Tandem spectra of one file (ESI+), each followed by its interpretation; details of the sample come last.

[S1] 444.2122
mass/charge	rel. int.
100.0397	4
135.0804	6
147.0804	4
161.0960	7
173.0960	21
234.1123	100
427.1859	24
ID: Composition C23H30N3O6+; not identified further. Retention time: 464 s.
Peak assignments: 427.1859: C23H27N2O6+ loss of NH3; 234.1123: C13H16NO3+; 173.0960: C12H13O+; 147.0804: C10H11O+

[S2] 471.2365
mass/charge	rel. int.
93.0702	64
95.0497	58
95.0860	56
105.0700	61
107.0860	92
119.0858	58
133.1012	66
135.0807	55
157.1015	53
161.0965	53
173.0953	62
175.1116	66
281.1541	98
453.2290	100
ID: Best ion formula, uncertain: C27H35O7+. Retention time: 465 s.
Peak assignments: 453.2290: C27H33O6+ loss of H2O; 281.1541: C19H21O2+; 175.1116: C12H15O+; 157.1015: C12H13+; 119.0858: C9H11+; 107.0860: C8H11+; 105.0700: C8H9+; 95.0860: C7H11+; 95.0497: C6H7O+; 93.0702: C7H9+

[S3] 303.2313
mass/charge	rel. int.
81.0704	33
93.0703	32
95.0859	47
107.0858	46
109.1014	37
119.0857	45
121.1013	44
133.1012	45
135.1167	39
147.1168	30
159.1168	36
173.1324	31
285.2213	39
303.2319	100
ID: Composition C20H31O2+; not identified further. Retention time: 465 s.
Candidates for C20H30O2 [M+H]+, with the chance of each: 0.16 Mibolerone, CC1CC2=CC(=O)CCC2C2CCC3(C)C(CCC3(C)O)C12; 0.04 Norethandrolone, CCC1(O)CCC2C3CCC4=CC(=O)CCC4C3CCC21C; 0.80 something else
Peak assignments: 303.2319: precursor; 285.2213: C20H29O+ loss of H2O; 173.1324: C13H17+; 159.1168: C12H15+; 147.1168: C11H15+; 135.1167: C10H15+; 121.1013: C9H13+; 119.0857: C9H11+; 109.1014: C8H13+; 107.0858: C8H11+; 95.0859: C7H11+; 93.0703: C7H9+; 81.0704: C6H9+

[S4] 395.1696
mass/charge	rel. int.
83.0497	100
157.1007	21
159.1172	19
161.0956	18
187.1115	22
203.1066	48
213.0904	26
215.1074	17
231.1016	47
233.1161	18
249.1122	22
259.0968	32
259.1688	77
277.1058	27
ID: Ion C20H27O8+, likely [M+H]+ of C20H26O8; structure open. Retention time: 466 s.
Peak assignments: 259.1688: C17H23O2+; 259.0968: C15H15O4+; 249.1122: C14H17O4+; 231.1016: C14H15O3+; 215.1074: C14H15O2+; 203.1066: C13H15O2+; 187.1115: C13H15O+; 159.1172: C12H15+; 157.1007: C12H13+; 83.0497: C5H7O+

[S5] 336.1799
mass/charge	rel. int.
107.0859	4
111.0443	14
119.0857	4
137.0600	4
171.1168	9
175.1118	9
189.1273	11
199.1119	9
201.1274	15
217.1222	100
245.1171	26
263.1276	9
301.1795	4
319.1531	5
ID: Composition C18H26NO5+; not identified further. Retention time: 466 s.
Peak assignments: 263.1276: C15H19O4+ loss of C3H7NO; 245.1171: C15H17O3+ loss of C3H9NO2; 217.1222: C14H17O2+; 201.1274: C14H17O+; 199.1119: C14H15O+; 189.1273: C13H17O+; 175.1118: C12H15O+; 171.1168: C13H15+; 111.0443: C6H7O2+

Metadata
Source given for the study: environmental samples
Instrument: Q Exactive
Preparation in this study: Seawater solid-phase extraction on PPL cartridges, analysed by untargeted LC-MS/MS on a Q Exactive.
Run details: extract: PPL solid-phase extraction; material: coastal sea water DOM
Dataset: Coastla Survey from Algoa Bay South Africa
